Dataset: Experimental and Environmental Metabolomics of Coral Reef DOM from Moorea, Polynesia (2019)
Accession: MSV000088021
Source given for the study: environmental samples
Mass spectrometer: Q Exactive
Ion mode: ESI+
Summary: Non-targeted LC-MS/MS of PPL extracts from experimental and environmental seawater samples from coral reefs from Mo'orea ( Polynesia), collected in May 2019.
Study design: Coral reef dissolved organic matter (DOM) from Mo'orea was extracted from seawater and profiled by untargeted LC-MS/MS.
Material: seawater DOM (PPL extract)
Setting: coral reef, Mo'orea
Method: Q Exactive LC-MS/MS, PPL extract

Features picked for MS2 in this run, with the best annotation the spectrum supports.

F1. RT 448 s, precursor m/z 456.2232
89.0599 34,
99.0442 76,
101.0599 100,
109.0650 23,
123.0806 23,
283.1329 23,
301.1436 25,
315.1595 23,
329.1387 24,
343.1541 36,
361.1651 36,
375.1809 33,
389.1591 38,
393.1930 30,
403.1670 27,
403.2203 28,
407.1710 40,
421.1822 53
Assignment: The ion is C22H34NO9+. (p = 0.99).
Fragment ions: 89.0599 C4H9O2+; 99.0442 C5H7O2+; 101.0599 C5H9O2+; 109.0650 C7H9O+; 123.0806 C8H11O+; 315.1595 C19H23O4+ (loss of C3H11NO5); 329.1387 C19H21O5+ (loss of C3H13NO4); 343.1541 C20H23O5+ (loss of C2H11NO4); 361.1651 C20H25O6+ (loss of C2H9NO3); 375.1809 C21H27O6+ (loss of CH7NO3); 389.1591 C21H25O7+ (loss of CH9NO2); 403.2203 C19H33NO8+•; 407.1710 C21H27O8+ (loss of CH7NO)

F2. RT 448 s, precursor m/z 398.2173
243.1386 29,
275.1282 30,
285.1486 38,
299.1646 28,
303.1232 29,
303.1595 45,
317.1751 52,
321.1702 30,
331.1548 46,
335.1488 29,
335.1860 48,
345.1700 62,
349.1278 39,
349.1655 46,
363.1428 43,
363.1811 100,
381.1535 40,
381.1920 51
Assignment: Ion C20H32NO7+, likely [M+NH4]+ of C20H28O7; structure open. (p = 0.96).
Fragment ions: 285.1486 C18H21O3+ (loss of C2H11NO4); 299.1646 C19H23O3+ (loss of CH9NO4); 303.1232 C17H19O5+ (loss of C3H13NO2); 303.1595 C18H23O4+ (loss of C2H9NO3); 317.1751 C19H25O4+ (loss of CH7NO3); 321.1702 C18H25O5+ (loss of C2H7NO2); 331.1548 C19H23O5+ (loss of CH9NO2); 335.1488 C18H23O6+ (loss of C2H9NO); 335.1860 C19H27O5+ (loss of CH5NO2); 345.1700 C20H25O5+ (loss of 2 H2O + NH3); 349.1655 C19H25O6+ (loss of CH7NO); 363.1811 C20H27O6+ (loss of H2O + NH3); 381.1920 C20H29O7+ (loss of NH3)

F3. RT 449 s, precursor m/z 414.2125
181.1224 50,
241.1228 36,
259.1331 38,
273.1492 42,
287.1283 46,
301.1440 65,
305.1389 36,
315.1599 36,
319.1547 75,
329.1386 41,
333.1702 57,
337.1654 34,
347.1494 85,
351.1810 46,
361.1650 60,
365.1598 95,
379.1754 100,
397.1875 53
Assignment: Ion C20H32NO8+, likely [M+NH4]+ of C20H28O8; structure open. (p = 0.97).
Fragment ions: 181.1224 C11H17O2+; 273.1492 C17H21O3+ (loss of C3H11NO5); 287.1283 C17H19O4+ (loss of C3H13NO4); 301.1440 C18H21O4+ (loss of C2H11NO4); 305.1389 C17H21O5+ (loss of C3H11NO3); 315.1599 C19H23O4+ (loss of CH9NO4); 319.1547 C18H23O5+ (loss of C2H9NO3); 329.1386 C19H21O5+ (loss of CH11NO3); 333.1702 C19H25O5+ (loss of CH7NO3); 337.1654 C18H25O6+ (loss of C2H7NO2); 347.1494 C19H23O6+ (loss of CH9NO2); 351.1810 C19H27O6+ (loss of CH5NO2); 361.1650 C20H25O6+ (loss of 2 H2O + NH3); 365.1598 C19H25O7+ (loss of CH7NO); 379.1754 C20H27O7+ (loss of H2O + NH3)

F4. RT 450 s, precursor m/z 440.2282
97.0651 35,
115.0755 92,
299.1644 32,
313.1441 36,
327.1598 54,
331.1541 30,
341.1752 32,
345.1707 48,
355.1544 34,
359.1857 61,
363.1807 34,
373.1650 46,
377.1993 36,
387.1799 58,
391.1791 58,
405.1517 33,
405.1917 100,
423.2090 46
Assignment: Ion C22H34NO8+, likely [M+NH4]+ of C22H30O8; structure open. (p = 0.97).
Fragment ions: 97.0651 C6H9O+; 115.0755 C6H11O2+; 299.1644 C19H23O3+ (loss of C3H11NO5); 313.1441 C19H21O4+ (loss of C3H13NO4); 327.1598 C20H23O4+ (loss of C2H11NO4); 331.1541 C19H23O5+ (loss of C3H11NO3); 341.1752 C21H25O4+ (loss of CH9NO4); 345.1707 C20H25O5+ (loss of C2H9NO3); 355.1544 C21H23O5+ (loss of CH11NO3); 359.1857 C21H27O5+ (loss of CH7NO3); 363.1807 C20H27O6+ (loss of C2H7NO2); 373.1650 C21H25O6+ (loss of CH9NO2); 387.1799 C22H27O6+ (loss of 2 H2O + NH3); 405.1917 C22H29O7+ (loss of H2O + NH3)

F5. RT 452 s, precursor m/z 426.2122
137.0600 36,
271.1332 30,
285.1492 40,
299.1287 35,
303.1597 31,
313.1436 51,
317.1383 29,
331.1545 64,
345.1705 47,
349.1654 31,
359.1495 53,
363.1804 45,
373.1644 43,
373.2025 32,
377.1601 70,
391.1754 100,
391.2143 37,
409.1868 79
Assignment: Ion C21H32NO8+, likely [M+NH4]+ of C21H28O8; structure open. (p = 0.98).
Fragment ions: 137.0600 C8H9O2+; 285.1492 C18H21O3+ (loss of C3H11NO5); 299.1287 C18H19O4+ (loss of C3H13NO4); 303.1597 C18H23O4+ (loss of C3H9NO4); 313.1436 C19H21O4+ (loss of C2H11NO4); 317.1383 C18H21O5+ (loss of C3H11NO3); 331.1545 C19H23O5+ (loss of C2H9NO3); 345.1705 C20H25O5+ (loss of CH7NO3); 349.1654 C19H25O6+ (loss of C2H7NO2); 359.1495 C20H23O6+ (loss of CH9NO2); 363.1804 C20H27O6+ (loss of CH5NO2); 373.1644 C21H25O6+ (loss of 2 H2O + NH3); 377.1601 C20H25O7+ (loss of CH7NO); 391.1754 C21H27O7+ (loss of H2O + NH3); 409.1868 C21H29O8+ (loss of NH3)

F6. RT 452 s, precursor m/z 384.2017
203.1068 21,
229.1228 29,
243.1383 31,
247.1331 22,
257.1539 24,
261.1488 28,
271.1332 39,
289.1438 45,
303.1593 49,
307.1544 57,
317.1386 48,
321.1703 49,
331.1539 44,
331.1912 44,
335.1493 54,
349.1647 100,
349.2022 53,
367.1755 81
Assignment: The ion is C19H30NO7+. (p = 1.00).
Fragment ions: 203.1068 C13H15O2+ (loss of C6H15NO5); 243.1383 C16H19O2+ (loss of C3H11NO5); 247.1331 C15H19O3+ (loss of C4H11NO4); 257.1539 C17H21O2+ (loss of C2H9NO5); 261.1488 C16H21O3+ (loss of C3H9NO4); 271.1332 C17H19O3+ (loss of C2H11NO4); 289.1438 C17H21O4+ (loss of C2H9NO3); 303.1593 C18H23O4+ (loss of CH7NO3); 307.1544 C17H23O5+ (loss of C2H7NO2); 317.1386 C18H21O5+ (loss of CH9NO2); 321.1703 C18H25O5+ (loss of CH5NO2); 331.1539 C19H23O5+ (loss of 2 H2O + NH3); 335.1493 C18H23O6+ (loss of CH7NO); 349.1647 C19H25O6+ (loss of H2O + NH3); 367.1755 C19H27O7+ (loss of NH3)

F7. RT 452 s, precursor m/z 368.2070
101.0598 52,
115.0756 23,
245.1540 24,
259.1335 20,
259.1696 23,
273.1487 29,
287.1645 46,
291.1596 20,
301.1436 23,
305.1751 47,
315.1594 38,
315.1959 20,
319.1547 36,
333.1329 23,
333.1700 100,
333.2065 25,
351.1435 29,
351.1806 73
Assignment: Ion C19H30NO6+, likely [M+NH4]+ of C19H26O6; structure open. (p = 0.98).
Fragment ions: 101.0598 C5H9O2+; 115.0756 C6H11O2+; 245.1540 C16H21O2+ (loss of C3H9NO4); 259.1335 C16H19O3+ (loss of C3H11NO3); 259.1696 C17H23O2+ (loss of C2H7NO4); 273.1487 C17H21O3+ (loss of C2H9NO3); 287.1645 C18H23O3+ (loss of CH7NO3); 291.1596 C17H23O4+ (loss of C2H7NO2); 301.1436 C18H21O4+ (loss of CH9NO2); 305.1751 C18H25O4+ (loss of CH5NO2); 315.1594 C19H23O4+ (loss of 2 H2O + NH3); 319.1547 C18H23O5+ (loss of CH7NO); 333.1700 C19H25O5+ (loss of H2O + NH3); 351.1806 C19H27O6+ (loss of NH3)

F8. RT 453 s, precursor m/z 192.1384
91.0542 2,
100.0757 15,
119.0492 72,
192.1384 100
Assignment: [M+H]+ of C12H17NO: DEET, CCN(CC)C(=O)c1cccc(C)c1. Likely class: Benzene and substituted derivatives. (p = 0.94).
Fragment ions: 100.0757 C5H10NO+ (*C(=O)N(CC)CC); 119.0492 C8H7O+ (*C(=O)c1cccc(C)c1); 192.1384 C12H18NO+ precursor
Ranked candidates for C12H17NO [M+H]+: DEET, CCN(CC)C(=O)c1cccc(C)c1 (0.94); other (0.06)

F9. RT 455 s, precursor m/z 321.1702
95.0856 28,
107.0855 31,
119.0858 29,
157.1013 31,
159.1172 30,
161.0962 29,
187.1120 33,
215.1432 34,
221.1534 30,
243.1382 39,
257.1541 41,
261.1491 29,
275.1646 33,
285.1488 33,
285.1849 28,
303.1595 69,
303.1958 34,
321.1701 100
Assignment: The ion is C18H25O5+. (p = 1.00).
Fragment ions: 95.0856 C7H11+; 107.0855 C8H11+; 119.0858 C9H11+; 157.1013 C12H13+ (loss of C6H12O5); 159.1172 C12H15+ (loss of C6H10O5); 161.0962 C11H13O+ (loss of C7H12O4); 187.1120 C13H15O+ (loss of C5H10O4); 215.1432 C15H19O+ (loss of C3H6O4); 221.1534 C14H21O2+ (loss of C4H4O3); 243.1382 C16H19O2+ (loss of C2H6O3); 257.1541 C17H21O2+ (loss of CH2O2 + H2O); 261.1491 C16H21O3+ (loss of C2H4O2); 275.1646 C17H23O3+ (loss of CH2O2); 285.1488 C18H21O3+ (loss of 2 H2O); 303.1595 C18H23O4+ (loss of H2O); 321.1701 C18H25O5+ precursor

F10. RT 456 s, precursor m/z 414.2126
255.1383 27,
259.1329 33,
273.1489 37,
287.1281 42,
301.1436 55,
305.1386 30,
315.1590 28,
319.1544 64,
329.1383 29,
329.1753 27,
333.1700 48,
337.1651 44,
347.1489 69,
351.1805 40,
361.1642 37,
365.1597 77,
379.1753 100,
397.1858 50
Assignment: Ion C20H32NO8+, likely [M+NH4]+ of C20H28O8; structure open. (p = 0.98).
Fragment ions: 255.1383 C17H19O2+ (loss of C3H13NO6); 273.1489 C17H21O3+ (loss of C3H11NO5); 287.1281 C17H19O4+ (loss of C3H13NO4); 301.1436 C18H21O4+ (loss of C2H11NO4); 305.1386 C17H21O5+ (loss of C3H11NO3); 315.1590 C19H23O4+ (loss of CH9NO4); 319.1544 C18H23O5+ (loss of C2H9NO3); 329.1383 C19H21O5+ (loss of CH11NO3); 333.1700 C19H25O5+ (loss of CH7NO3); 337.1651 C18H25O6+ (loss of C2H7NO2); 347.1489 C19H23O6+ (loss of CH9NO2); 351.1805 C19H27O6+ (loss of CH5NO2); 361.1642 C20H25O6+ (loss of 2 H2O + NH3); 365.1597 C19H25O7+ (loss of CH7NO); 379.1753 C20H27O7+ (loss of H2O + NH3); 397.1858 C20H29O8+ (loss of NH3)

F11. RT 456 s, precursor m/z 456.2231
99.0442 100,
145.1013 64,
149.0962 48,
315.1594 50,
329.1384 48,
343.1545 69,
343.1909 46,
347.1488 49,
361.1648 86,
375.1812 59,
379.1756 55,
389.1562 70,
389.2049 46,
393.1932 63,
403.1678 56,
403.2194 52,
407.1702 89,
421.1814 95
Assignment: The ion is C22H34NO9+. (p = 1.00).
Fragment ions: 99.0442 C5H7O2+; 145.1013 C11H13+; 149.0962 C10H13O+; 315.1594 C19H23O4+ (loss of C3H11NO5); 329.1384 C19H21O5+ (loss of C3H13NO4); 343.1545 C20H23O5+ (loss of C2H11NO4); 343.1909 C21H27O4+ (loss of CH7NO5); 347.1488 C19H23O6+ (loss of C3H11NO3); 361.1648 C20H25O6+ (loss of C2H9NO3); 375.1812 C21H27O6+ (loss of CH7NO3); 379.1756 C20H27O7+ (loss of C2H7NO2); 389.2049 C18H31NO8+•; 403.2194 C19H33NO8+•; 407.1702 C21H27O8+ (loss of CH7NO)

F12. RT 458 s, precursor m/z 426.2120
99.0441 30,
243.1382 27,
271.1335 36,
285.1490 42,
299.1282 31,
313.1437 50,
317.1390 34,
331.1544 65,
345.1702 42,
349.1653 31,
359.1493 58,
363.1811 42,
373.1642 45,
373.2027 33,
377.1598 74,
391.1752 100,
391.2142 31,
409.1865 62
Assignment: Ion C21H32NO8+, likely [M+NH4]+ of C21H28O8; structure open. (p = 0.91).
Fragment ions: 99.0441 C5H7O2+; 243.1382 C16H19O2+ (loss of C5H13NO6); 285.1490 C18H21O3+ (loss of C3H11NO5); 299.1282 C18H19O4+ (loss of C3H13NO4); 313.1437 C19H21O4+ (loss of C2H11NO4); 317.1390 C18H21O5+ (loss of C3H11NO3); 331.1544 C19H23O5+ (loss of C2H9NO3); 345.1702 C20H25O5+ (loss of CH7NO3); 349.1653 C19H25O6+ (loss of C2H7NO2); 359.1493 C20H23O6+ (loss of CH9NO2); 363.1811 C20H27O6+ (loss of CH5NO2); 373.1642 C21H25O6+ (loss of 2 H2O + NH3); 377.1598 C20H25O7+ (loss of CH7NO); 391.1752 C21H27O7+ (loss of H2O + NH3); 409.1865 C21H29O8+ (loss of NH3)

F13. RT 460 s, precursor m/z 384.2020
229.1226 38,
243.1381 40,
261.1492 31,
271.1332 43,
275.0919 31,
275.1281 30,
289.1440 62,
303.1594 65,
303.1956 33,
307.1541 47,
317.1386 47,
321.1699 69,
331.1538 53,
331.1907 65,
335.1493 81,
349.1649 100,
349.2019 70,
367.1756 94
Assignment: Ion C19H30NO7+, likely [M+NH4]+ of C19H26O7; structure open. (p = 0.98).
Fragment ions: 243.1381 C16H19O2+ (loss of C3H11NO5); 261.1492 C16H21O3+ (loss of C3H9NO4); 271.1332 C17H19O3+ (loss of C2H11NO4); 275.1281 C16H19O4+ (loss of C3H11NO3); 289.1440 C17H21O4+ (loss of C2H9NO3); 303.1594 C18H23O4+ (loss of CH7NO3); 307.1541 C17H23O5+ (loss of C2H7NO2); 317.1386 C18H21O5+ (loss of CH9NO2); 321.1699 C18H25O5+ (loss of CH5NO2); 331.1538 C19H23O5+ (loss of 2 H2O + NH3); 335.1493 C18H23O6+ (loss of CH7NO); 349.1649 C19H25O6+ (loss of H2O + NH3); 367.1756 C19H27O7+ (loss of NH3)

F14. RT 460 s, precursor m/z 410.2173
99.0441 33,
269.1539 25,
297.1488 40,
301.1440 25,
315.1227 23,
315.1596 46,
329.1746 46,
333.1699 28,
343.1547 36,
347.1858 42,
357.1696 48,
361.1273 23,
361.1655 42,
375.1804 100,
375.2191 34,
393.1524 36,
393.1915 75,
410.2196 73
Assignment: Ion C21H32NO7+, likely [M+NH4]+ of C21H28O7; structure open. (p = 0.96).
Fragment ions: 99.0441 C5H7O2+; 269.1539 C18H21O2+ (loss of C3H11NO5); 297.1488 C19H21O3+ (loss of C2H11NO4); 301.1440 C18H21O4+ (loss of C3H11NO3); 315.1227 C18H19O5+ (loss of C3H13NO2); 315.1596 C19H23O4+ (loss of C2H9NO3); 329.1746 C20H25O4+ (loss of CH7NO3); 333.1699 C19H25O5+ (loss of C2H7NO2); 343.1547 C20H23O5+ (loss of CH9NO2); 347.1858 C20H27O5+ (loss of CH5NO2); 357.1696 C21H25O5+ (loss of 2 H2O + NH3); 361.1655 C20H25O6+ (loss of CH7NO); 375.1804 C21H27O6+ (loss of H2O + NH3); 393.1915 C21H29O7+ (loss of NH3); 410.2196 C21H32NO7+ precursor

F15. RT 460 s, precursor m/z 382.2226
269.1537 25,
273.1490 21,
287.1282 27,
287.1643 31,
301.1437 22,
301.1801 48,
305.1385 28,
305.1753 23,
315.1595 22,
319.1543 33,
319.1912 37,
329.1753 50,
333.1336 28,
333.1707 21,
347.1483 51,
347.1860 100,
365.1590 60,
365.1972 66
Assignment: Ion C20H32NO6+, likely [M+NH4]+ of C20H28O6; structure open. (p = 0.95).
Fragment ions: 269.1537 C18H21O2+ (loss of C2H11NO4); 273.1490 C17H21O3+ (loss of C3H11NO3); 287.1282 C17H19O4+ (loss of C3H13NO2); 287.1643 C18H23O3+ (loss of C2H9NO3); 301.1437 C18H21O4+ (loss of C2H11NO2); 301.1801 C19H25O3+ (loss of CH7NO3); 305.1385 C17H21O5+ (loss of C3H11NO); 305.1753 C18H25O4+ (loss of C2H7NO2); 315.1595 C19H23O4+ (loss of CH9NO2); 319.1543 C18H23O5+ (loss of C2H9NO); 319.1912 C19H27O4+ (loss of CH5NO2); 329.1753 C20H25O4+ (loss of 2 H2O + NH3); 333.1707 C19H25O5+ (loss of CH7NO); 347.1860 C20H27O5+ (loss of H2O + NH3); 365.1972 C20H29O6+ (loss of NH3)

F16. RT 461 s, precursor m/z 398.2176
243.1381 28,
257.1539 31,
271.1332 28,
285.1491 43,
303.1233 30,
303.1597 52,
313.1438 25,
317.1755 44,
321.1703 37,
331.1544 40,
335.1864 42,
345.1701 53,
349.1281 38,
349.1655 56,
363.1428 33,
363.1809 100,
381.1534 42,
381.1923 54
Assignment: The ion is C20H32NO7+. (p = 1.00).
Fragment ions: 257.1539 C17H21O2+ (loss of C3H11NO5); 271.1332 C17H19O3+ (loss of C3H13NO4); 285.1491 C18H21O3+ (loss of C2H11NO4); 303.1233 C17H19O5+ (loss of C3H13NO2); 303.1597 C18H23O4+ (loss of C2H9NO3); 313.1438 C19H21O4+ (loss of CH11NO3); 317.1755 C19H25O4+ (loss of CH7NO3); 321.1703 C18H25O5+ (loss of C2H7NO2); 331.1544 C19H23O5+ (loss of CH9NO2); 335.1864 C19H27O5+ (loss of CH5NO2); 345.1701 C20H25O5+ (loss of 2 H2O + NH3); 349.1655 C19H25O6+ (loss of CH7NO); 363.1809 C20H27O6+ (loss of H2O + NH3); 381.1923 C20H29O7+ (loss of NH3)

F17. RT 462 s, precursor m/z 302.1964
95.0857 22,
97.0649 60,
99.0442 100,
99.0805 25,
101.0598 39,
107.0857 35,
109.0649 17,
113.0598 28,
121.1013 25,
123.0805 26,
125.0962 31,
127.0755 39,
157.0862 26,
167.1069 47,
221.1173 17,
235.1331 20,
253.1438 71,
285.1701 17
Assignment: The ion is C15H28NO5+. (p = 1.00).
Fragment ions: 95.0857 C7H11+; 97.0649 C6H9O+; 99.0442 C5H7O2+; 99.0805 C6H11O+; 101.0598 C5H9O2+; 107.0857 C8H11+ (loss of C7H17NO5); 109.0649 C7H9O+ (loss of C8H19NO4); 113.0598 C6H9O2+ (loss of C9H19NO3); 121.1013 C9H13+ (loss of C6H15NO5); 123.0805 C8H11O+ (loss of C7H17NO4); 125.0962 C8H13O+ (loss of C7H15NO4); 127.0755 C7H11O2+ (loss of C8H17NO3); 157.0862 C8H13O3+ (loss of C7H15NO2); 167.1069 C10H15O2+ (loss of C5H13NO3); 221.1173 C13H17O3+ (loss of C2H11NO2); 235.1331 C14H19O3+ (loss of CH9NO2); 253.1438 C14H21O4+ (loss of CH7NO); 285.1701 C15H25O5+ (loss of NH3)

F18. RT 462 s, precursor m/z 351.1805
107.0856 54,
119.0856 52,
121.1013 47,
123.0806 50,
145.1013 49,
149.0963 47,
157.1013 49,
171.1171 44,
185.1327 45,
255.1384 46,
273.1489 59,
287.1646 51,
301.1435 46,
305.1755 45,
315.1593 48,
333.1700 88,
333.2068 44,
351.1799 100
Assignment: The ion is C19H27O6+. (p = 1.00).
Fragment ions: 107.0856 C8H11+; 119.0856 C9H11+; 121.1013 C9H13+; 123.0806 C8H11O+; 145.1013 C11H13+; 149.0963 C10H13O+; 157.1013 C12H13+ (loss of C7H14O6); 171.1171 C13H15+ (loss of C6H12O6); 185.1327 C14H17+ (loss of C5H10O6); 255.1384 C17H19O2+ (loss of C2H8O4); 273.1489 C17H21O3+ (loss of C2H6O3); 287.1646 C18H23O3+ (loss of CH2O2 + H2O); 301.1435 C18H21O4+ (loss of CH6O2); 305.1755 C18H25O4+ (loss of CH2O2); 315.1593 C19H23O4+ (loss of 2 H2O); 333.1700 C19H25O5+ (loss of H2O); 351.1799 C19H27O6+ precursor

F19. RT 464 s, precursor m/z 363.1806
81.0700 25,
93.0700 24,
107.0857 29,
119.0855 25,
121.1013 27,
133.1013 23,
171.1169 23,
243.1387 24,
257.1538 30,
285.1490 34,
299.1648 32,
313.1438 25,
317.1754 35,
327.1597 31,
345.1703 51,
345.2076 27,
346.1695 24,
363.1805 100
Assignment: The ion is C20H27O6+. (p = 1.00).
Fragment ions: 81.0700 C6H9+; 93.0700 C7H9+; 107.0857 C8H11+; 119.0855 C9H11+; 121.1013 C9H13+; 133.1013 C10H13+; 171.1169 C13H15+ (loss of C7H12O6); 243.1387 C16H19O2+ (loss of C4H8O4); 257.1538 C17H21O2+ (loss of C3H6O4); 285.1490 C18H21O3+ (loss of C2H6O3); 299.1648 C19H23O3+ (loss of CH2O2 + H2O); 313.1438 C19H21O4+ (loss of CH6O2); 317.1754 C19H25O4+ (loss of CH2O2); 327.1597 C20H23O4+ (loss of 2 H2O); 345.1703 C20H25O5+ (loss of H2O); 363.1805 C20H27O6+ precursor

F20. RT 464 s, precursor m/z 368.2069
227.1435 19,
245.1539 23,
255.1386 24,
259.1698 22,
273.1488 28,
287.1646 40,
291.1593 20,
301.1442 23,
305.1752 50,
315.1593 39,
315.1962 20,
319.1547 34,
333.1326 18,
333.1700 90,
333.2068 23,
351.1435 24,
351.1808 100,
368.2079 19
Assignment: Ion C19H30NO6+, likely [M+NH4]+ of C19H26O6; structure open. (p = 0.96).
Fragment ions: 227.1435 C16H19O+ (loss of C3H11NO5); 245.1539 C16H21O2+ (loss of C3H9NO4); 255.1386 C17H19O2+ (loss of C2H11NO4); 259.1698 C17H23O2+ (loss of C2H7NO4); 273.1488 C17H21O3+ (loss of C2H9NO3); 287.1646 C18H23O3+ (loss of CH7NO3); 291.1593 C17H23O4+ (loss of C2H7NO2); 301.1442 C18H21O4+ (loss of CH9NO2); 305.1752 C18H25O4+ (loss of CH5NO2); 315.1593 C19H23O4+ (loss of 2 H2O + NH3); 319.1547 C18H23O5+ (loss of CH7NO); 333.1700 C19H25O5+ (loss of H2O + NH3); 351.1808 C19H27O6+ (loss of NH3); 368.2079 C19H30NO6+ precursor

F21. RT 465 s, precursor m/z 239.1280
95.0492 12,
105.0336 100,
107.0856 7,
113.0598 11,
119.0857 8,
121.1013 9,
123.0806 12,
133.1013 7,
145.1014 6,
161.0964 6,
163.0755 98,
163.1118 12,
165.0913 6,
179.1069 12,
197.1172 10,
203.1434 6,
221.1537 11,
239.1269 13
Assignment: Ion C13H19O4+, likely [M+H]+ of C13H18O4; structure open. Likely class: Benzene and substituted derivatives. (p = 0.94).
Fragment ions: 95.0492 C6H7O+ (loss of C7H12O3); 105.0336 C7H5O+ (loss of C6H14O3); 107.0856 C8H11+ (loss of C5H8O4); 113.0598 C6H9O2+ (loss of C7H10O2); 119.0857 C9H11+ (loss of C4H8O4); 121.1013 C9H13+ (loss of C4H6O4); 123.0806 C8H11O+ (loss of C5H8O3); 133.1013 C10H13+ (loss of C3H6O4); 145.1014 C11H13+ (loss of C2H6O4); 161.0964 C11H13O+ (loss of C2H6O3); 163.0755 C10H11O2+ (loss of C3H8O2); 163.1118 C11H15O+ (loss of C2H4O3); 165.0913 C10H13O2+ (loss of C3H6O2); 179.1069 C11H15O2+ (loss of C2H4O2); 197.1172 C11H17O3+ (loss of C2H2O); 239.1269 C13H19O4+ precursor

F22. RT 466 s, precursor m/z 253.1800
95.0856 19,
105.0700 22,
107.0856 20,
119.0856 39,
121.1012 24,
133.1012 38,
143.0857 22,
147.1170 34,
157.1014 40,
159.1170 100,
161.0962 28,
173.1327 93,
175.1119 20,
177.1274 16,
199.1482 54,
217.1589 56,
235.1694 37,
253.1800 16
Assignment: Ion C15H25O3+, likely [M+H]+ of C15H24O3; structure open. (p = 0.84).
Fragment ions: 95.0856 C7H11+ (loss of C8H14O3); 105.0700 C8H9+ (loss of C7H16O3); 107.0856 C8H11+ (loss of C7H14O3); 119.0856 C9H11+ (loss of C6H14O3); 121.1012 C9H13+ (loss of C6H12O3); 133.1012 C10H13+ (loss of C5H12O3); 147.1170 C11H15+ (loss of C4H10O3); 157.1014 C12H13+ (loss of C3H12O3); 159.1170 C12H15+ (loss of C3H10O3); 173.1327 C13H17+ (loss of C2H8O3); 175.1119 C12H15O+ (loss of C3H10O2); 177.1274 C12H17O+ (loss of C3H8O2); 199.1482 C15H19+ (loss of 3 H2O); 217.1589 C15H21O+ (loss of 2 H2O); 235.1694 C15H23O2+ (loss of H2O); 253.1800 C15H25O3+ precursor

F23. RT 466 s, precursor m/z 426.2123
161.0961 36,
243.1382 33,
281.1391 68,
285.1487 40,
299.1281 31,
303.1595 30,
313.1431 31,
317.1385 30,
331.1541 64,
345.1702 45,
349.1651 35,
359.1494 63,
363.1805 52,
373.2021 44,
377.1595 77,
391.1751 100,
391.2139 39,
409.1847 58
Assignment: Ion C21H32NO8+, likely [M+NH4]+ of C21H28O8; structure open. (p = 0.95).
Fragment ions: 161.0961 C11H13O+; 243.1382 C16H19O2+ (loss of C5H13NO6); 281.1391 C15H21O5+ (loss of C6H11NO3); 285.1487 C18H21O3+ (loss of C3H11NO5); 299.1281 C18H19O4+ (loss of C3H13NO4); 303.1595 C18H23O4+ (loss of C3H9NO4); 313.1431 C19H21O4+ (loss of C2H11NO4); 317.1385 C18H21O5+ (loss of C3H11NO3); 331.1541 C19H23O5+ (loss of C2H9NO3); 345.1702 C20H25O5+ (loss of CH7NO3); 349.1651 C19H25O6+ (loss of C2H7NO2); 359.1494 C20H23O6+ (loss of CH9NO2); 363.1805 C20H27O6+ (loss of CH5NO2); 377.1595 C20H25O7+ (loss of CH7NO); 391.1751 C21H27O7+ (loss of H2O + NH3)

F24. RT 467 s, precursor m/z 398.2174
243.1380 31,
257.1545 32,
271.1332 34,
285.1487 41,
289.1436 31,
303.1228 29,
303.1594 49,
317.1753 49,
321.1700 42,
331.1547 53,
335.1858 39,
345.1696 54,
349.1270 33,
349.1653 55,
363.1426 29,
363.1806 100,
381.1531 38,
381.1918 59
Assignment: Ion C20H32NO7+, likely [M+NH4]+ of C20H28O7; structure open. (p = 0.98).
Fragment ions: 257.1545 C17H21O2+ (loss of C3H11NO5); 271.1332 C17H19O3+ (loss of C3H13NO4); 285.1487 C18H21O3+ (loss of C2H11NO4); 289.1436 C17H21O4+ (loss of C3H11NO3); 303.1228 C17H19O5+ (loss of C3H13NO2); 303.1594 C18H23O4+ (loss of C2H9NO3); 317.1753 C19H25O4+ (loss of CH7NO3); 321.1700 C18H25O5+ (loss of C2H7NO2); 331.1547 C19H23O5+ (loss of CH9NO2); 335.1858 C19H27O5+ (loss of CH5NO2); 345.1696 C20H25O5+ (loss of 2 H2O + NH3); 349.1653 C19H25O6+ (loss of CH7NO); 363.1806 C20H27O6+ (loss of H2O + NH3); 381.1918 C20H29O7+ (loss of NH3)

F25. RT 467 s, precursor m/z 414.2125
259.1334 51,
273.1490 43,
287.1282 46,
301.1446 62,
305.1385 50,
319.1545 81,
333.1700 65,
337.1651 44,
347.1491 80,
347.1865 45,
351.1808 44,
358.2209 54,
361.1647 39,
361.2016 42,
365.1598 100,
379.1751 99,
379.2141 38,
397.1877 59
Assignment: Ion C20H32NO8+, likely [M+NH4]+ of C20H28O8; structure open. (p = 0.98).
Fragment ions: 273.1490 C17H21O3+ (loss of C3H11NO5); 287.1282 C17H19O4+ (loss of C3H13NO4); 301.1446 C18H21O4+ (loss of C2H11NO4); 305.1385 C17H21O5+ (loss of C3H11NO3); 319.1545 C18H23O5+ (loss of C2H9NO3); 333.1700 C19H25O5+ (loss of CH7NO3); 337.1651 C18H25O6+ (loss of C2H7NO2); 347.1491 C19H23O6+ (loss of CH9NO2); 351.1808 C19H27O6+ (loss of CH5NO2); 361.1647 C20H25O6+ (loss of 2 H2O + NH3); 365.1598 C19H25O7+ (loss of CH7NO); 379.1751 C20H27O7+ (loss of H2O + NH3)

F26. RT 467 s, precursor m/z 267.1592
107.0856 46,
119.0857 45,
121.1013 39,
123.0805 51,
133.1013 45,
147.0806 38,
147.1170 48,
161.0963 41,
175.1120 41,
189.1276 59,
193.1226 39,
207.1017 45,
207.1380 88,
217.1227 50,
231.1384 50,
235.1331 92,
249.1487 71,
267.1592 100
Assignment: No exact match. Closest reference: parthenolide, C=C1C(=O)OC2C1CCC(C)=CCCC1(C)OC21 ([M+H]+ 249.1485), shifted by +18.0106 (+H2O). 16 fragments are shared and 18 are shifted. Ion formula C15H23O4+. Treat the relationship as a lead only.
Fragment ions: 107.0856 C8H11+ (loss of C7H12O4); 119.0857 C9H11+ (loss of C6H12O4); 121.1013 C9H13+ (loss of C6H10O4); 123.0805 C8H11O+ (loss of C7H12O3); 133.1013 C10H13+ (loss of C5H10O4); 147.0806 C10H11O+ (loss of C5H12O3); 147.1170 C11H15+ (loss of C4H8O4); 161.0963 C11H13O+ (loss of C4H10O3); 175.1120 C12H15O+ (loss of C3H8O3); 189.1276 C13H17O+ (loss of C2H6O3); 193.1226 C12H17O2+ (loss of C3H6O2); 207.1017 C12H15O3+ (loss of C3H8O); 207.1380 C13H19O2+ (loss of C2H4O2); 231.1384 C15H19O2+ (loss of 2 H2O); 249.1487 C15H21O3+ (loss of H2O); 267.1592 C15H23O4+ precursor

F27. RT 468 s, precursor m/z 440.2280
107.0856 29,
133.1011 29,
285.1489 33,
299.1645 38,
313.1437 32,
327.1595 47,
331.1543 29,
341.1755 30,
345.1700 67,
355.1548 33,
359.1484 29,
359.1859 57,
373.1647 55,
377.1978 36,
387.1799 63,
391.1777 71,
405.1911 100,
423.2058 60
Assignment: Ion C22H34NO8+, likely [M+NH4]+ of C22H30O8; structure open. (p = 0.96).
Fragment ions: 107.0856 C8H11+; 133.1011 C10H13+; 299.1645 C19H23O3+ (loss of C3H11NO5); 313.1437 C19H21O4+ (loss of C3H13NO4); 327.1595 C20H23O4+ (loss of C2H11NO4); 331.1543 C19H23O5+ (loss of C3H11NO3); 341.1755 C21H25O4+ (loss of CH9NO4); 345.1700 C20H25O5+ (loss of C2H9NO3); 355.1548 C21H23O5+ (loss of CH11NO3); 359.1484 C20H23O6+ (loss of C2H11NO2); 359.1859 C21H27O5+ (loss of CH7NO3); 373.1647 C21H25O6+ (loss of CH9NO2); 387.1799 C22H27O6+ (loss of 2 H2O + NH3); 405.1911 C22H29O7+ (loss of H2O + NH3)

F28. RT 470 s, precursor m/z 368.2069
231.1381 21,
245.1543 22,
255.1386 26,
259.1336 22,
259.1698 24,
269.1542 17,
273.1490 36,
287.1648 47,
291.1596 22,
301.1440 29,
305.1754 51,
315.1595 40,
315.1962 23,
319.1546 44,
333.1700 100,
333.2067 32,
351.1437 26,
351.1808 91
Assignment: Ion C19H30NO6+, likely [M+NH4]+ of C19H26O6; structure open. (p = 0.98).
Fragment ions: 231.1381 C15H19O2+ (loss of C4H11NO4); 245.1543 C16H21O2+ (loss of C3H9NO4); 255.1386 C17H19O2+ (loss of C2H11NO4); 259.1336 C16H19O3+ (loss of C3H11NO3); 259.1698 C17H23O2+ (loss of C2H7NO4); 269.1542 C18H21O2+ (loss of CH9NO4); 273.1490 C17H21O3+ (loss of C2H9NO3); 287.1648 C18H23O3+ (loss of CH7NO3); 291.1596 C17H23O4+ (loss of C2H7NO2); 301.1440 C18H21O4+ (loss of CH9NO2); 305.1754 C18H25O4+ (loss of CH5NO2); 315.1595 C19H23O4+ (loss of 2 H2O + NH3); 319.1546 C18H23O5+ (loss of CH7NO); 333.1700 C19H25O5+ (loss of H2O + NH3); 351.1808 C19H27O6+ (loss of NH3)

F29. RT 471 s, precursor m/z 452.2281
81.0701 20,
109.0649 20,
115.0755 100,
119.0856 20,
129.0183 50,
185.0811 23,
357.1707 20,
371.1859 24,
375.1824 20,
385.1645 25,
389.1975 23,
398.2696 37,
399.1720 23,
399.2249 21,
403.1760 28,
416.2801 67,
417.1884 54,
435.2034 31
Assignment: The ion is C23H34NO8+. (p = 0.95).
Fragment ions: 81.0701 C6H9+; 109.0649 C7H9O+; 115.0755 C6H11O2+; 119.0856 C9H11+; 129.0183 C5H5O4+; 185.0811 C9H13O4+; 357.1707 C21H25O5+ (loss of C2H9NO3); 371.1859 C22H27O5+ (loss of CH7NO3); 385.1645 C22H25O6+ (loss of CH9NO2); 389.1975 C22H29O6+ (loss of CH5NO2); 399.2249 C20H33NO7+•; 403.1760 C22H27O7+ (loss of CH7NO)
